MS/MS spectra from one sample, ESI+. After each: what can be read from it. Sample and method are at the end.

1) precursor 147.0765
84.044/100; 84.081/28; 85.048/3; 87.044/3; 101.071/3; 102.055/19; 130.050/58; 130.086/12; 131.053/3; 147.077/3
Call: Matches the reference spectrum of Glutamine. Formula C5H10N2O3, ion [M+H]+, structure N=C(O)CCC(N)C(=O)O. Belongs to Organic acids and derivatives > Carboxylic acids and derivatives. RT = 0.3 min

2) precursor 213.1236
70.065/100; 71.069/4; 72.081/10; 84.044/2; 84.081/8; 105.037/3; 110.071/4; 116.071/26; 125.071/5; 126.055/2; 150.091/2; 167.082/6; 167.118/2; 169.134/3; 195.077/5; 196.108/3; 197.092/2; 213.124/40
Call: Ion formula C10H17N2O3+; adduct and structure open. Class: Carboxylic acids and derivatives. RT = 0.3 min

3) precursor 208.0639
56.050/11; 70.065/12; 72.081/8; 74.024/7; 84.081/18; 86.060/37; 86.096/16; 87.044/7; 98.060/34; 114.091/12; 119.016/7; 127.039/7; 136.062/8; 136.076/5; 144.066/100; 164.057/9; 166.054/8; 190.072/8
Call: Ion C7H14NO4S+, likely [M+H]+ of C7H13NO4S; structure open. Class: Carboxylic acids and derivatives. RT = 0.3 min.
Ranked candidates for C7H13NO4S [M+H]+: N-Acetylmethionine sulfoxide, CC(=O)NC(CCS(C)=O)C(=O)O 0.16; none of these 0.84

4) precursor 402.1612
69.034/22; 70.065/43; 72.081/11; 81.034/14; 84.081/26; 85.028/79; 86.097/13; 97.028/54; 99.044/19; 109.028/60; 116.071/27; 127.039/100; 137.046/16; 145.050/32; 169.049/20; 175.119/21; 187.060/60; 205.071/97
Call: Ion formula C14H28NO12+; adduct and structure open. RT = 0.3 min

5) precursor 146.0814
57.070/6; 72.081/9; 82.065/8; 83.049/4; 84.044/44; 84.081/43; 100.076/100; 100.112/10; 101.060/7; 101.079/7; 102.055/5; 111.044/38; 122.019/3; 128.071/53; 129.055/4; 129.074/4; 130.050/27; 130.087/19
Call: Ion formula C6H12NO3+; adduct and structure open. RT = 0.4 min

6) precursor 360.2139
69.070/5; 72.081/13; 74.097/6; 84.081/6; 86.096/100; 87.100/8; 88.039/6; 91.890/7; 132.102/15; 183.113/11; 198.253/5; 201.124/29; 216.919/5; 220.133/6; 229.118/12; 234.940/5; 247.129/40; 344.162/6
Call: Tentative composition C16H30N3O6+. RT = 2.3 min.
Ranked candidates for C16H29N3O6 [M+H]+: Leu-Asp-Leu, CC(C)CC(N)C(=O)NC(CC(=O)O)C(=O)NC(CC(C)C)C(=O)O 0.05; Leu-Asp-Ile, CCC(C)C(NC(=O)C(CC(=O)O)NC(=O)C(N)CC(C)C)C(=O)O 0.04; Ile-Asp-Leu, CCC(C)C(N)C(=O)NC(CC(=O)O)C(=O)NC(CC(C)C)C(=O)O 0.03; none of these 0.88

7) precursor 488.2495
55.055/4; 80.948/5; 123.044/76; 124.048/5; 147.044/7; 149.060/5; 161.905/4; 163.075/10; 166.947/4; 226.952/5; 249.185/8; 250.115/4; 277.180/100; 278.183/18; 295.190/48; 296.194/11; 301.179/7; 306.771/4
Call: Ion C23H38NO10+, likely [M+NH4]+ of C23H34O10; structure open. RT = 3.9 min

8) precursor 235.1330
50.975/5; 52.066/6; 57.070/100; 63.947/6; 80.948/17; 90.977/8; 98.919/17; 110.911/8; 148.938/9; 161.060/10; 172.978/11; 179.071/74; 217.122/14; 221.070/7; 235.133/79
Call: Ion C14H19O3+, likely [M+H]+ of C14H18O3; structure open. RT = 4.7 min.
Ranked candidates for C14H18O3 [M+H]+: 7-tert-butyl-5,8-dihydroxy-3,4-dihydro-2H-naphthalen-1-one, CC(C)(C)c1cc(O)c2c(c1O)C(=O)CCC2 0.09; 1-(3-acetyl-5-tert-butyl-2-hydroxyphenyl)ethanone, CC(=O)c1cc(C(C)(C)C)cc(C(C)=O)c1O 0.04; CC(C)(C)c1cc(C(=O)O)c(O)c2c1CCC2 0.04; none of these 0.83

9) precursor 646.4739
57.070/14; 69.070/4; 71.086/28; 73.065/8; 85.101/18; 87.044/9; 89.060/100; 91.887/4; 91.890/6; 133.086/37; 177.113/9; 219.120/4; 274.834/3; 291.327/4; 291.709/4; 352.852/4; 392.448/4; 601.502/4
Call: Ion C31H68NO12+, likely [M+NH4]+ of C31H64O12; structure open. Class: Organooxygen compounds. RT = 5.0 min.
Ranked candidates for C31H64O12 [M+NH4]+: CCCCCCCCCOCCOCCOCCOCCOCCOCCOCCOCCOCCOCCOCCO 0.45; none of these 0.55

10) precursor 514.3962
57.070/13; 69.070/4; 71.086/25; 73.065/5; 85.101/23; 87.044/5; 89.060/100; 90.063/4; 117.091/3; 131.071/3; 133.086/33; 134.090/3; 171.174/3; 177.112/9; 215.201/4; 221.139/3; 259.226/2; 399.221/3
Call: Ion C25H56NO9+, likely [M+NH4]+ of C25H52O9; structure open. Class: Organooxygen compounds. RT = 5.0 min.
Ranked candidates for C25H52O9 [M+NH4]+: CCCCCCCCCOCCOCCOCCOCCOCCOCCOCCOCCO 0.46; CC(C)CCCCCCOCCOCCOCCOCCOCCOCCOCCOCCO (in silico) 0.03; none of these 0.51

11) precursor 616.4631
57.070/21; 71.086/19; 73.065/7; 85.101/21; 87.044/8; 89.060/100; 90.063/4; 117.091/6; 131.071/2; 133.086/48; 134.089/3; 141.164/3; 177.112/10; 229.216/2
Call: Ion C30H66NO11+, likely [M+NH4]+ of C30H62O11; structure open. Class: Organooxygen compounds. RT = 5.3 min.
Ranked candidates for C30H62O11 [M+NH4]+: CCCCCCCCCCOCCOCCOCCOCCOCCOCCOCCOCCOCCOCCO 0.46; none of these 0.54

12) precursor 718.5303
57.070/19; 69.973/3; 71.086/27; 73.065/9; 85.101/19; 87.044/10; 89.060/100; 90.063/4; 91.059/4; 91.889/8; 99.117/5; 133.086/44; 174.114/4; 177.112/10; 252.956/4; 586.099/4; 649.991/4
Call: Ion C35H76NO13+, likely [M+NH4]+ of C35H72O13; structure open. Class: Organooxygen compounds. RT = 5.6 min.
Ranked candidates for C35H72O13 [M+NH4]+: CCCCCCCCCCCOCCOCCOCCOCCOCCOCCOCCOCCOCCOCCOCCOCCO 0.48; none of these 0.52

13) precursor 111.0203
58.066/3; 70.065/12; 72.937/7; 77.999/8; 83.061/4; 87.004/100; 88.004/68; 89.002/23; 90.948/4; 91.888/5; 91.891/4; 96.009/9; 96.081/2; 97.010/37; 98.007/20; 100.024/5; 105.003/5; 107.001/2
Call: Not annotated. RT = 5.6 min

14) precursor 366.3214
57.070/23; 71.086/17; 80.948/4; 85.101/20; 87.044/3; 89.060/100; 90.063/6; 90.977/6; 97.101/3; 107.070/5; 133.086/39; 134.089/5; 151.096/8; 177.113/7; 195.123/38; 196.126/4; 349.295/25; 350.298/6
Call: Ion C19H44NO5+, likely [M+NH4]+ of C19H40O5; structure open. Class: Organooxygen compounds. RT = 5.7 min.
Ranked candidates for C19H40O5 [M+NH4]+: 2-[2-[2-(2-undecoxyethoxy)ethoxy]ethoxy]ethanol, CCCCCCCCCCCOCCOCCOCCOCCO 0.50; 2-[2-[2-[2-(9-methyldecoxy)ethoxy]ethoxy]ethoxy]ethanol, CC(C)CCCCCCCCOCCOCCOCCOCCO 0.04; none of these 0.46

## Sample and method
Source: Mus musculus
MS platform: Q Exactive
Preparation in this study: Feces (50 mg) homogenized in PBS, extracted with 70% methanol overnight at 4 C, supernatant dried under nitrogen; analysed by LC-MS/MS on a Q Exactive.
Study design: Germ-free reporter mice were mono-colonized with individual gut bacterial strains, and fecal metabolomes were profiled by LC-MS/MS. Germ-free and SPF mice and blanks are included as references.
Material: feces
Genotype: germ-free
Treatment: none (germ-free)
Project: Mono-Colonized GF Reporter Mice
MassIVE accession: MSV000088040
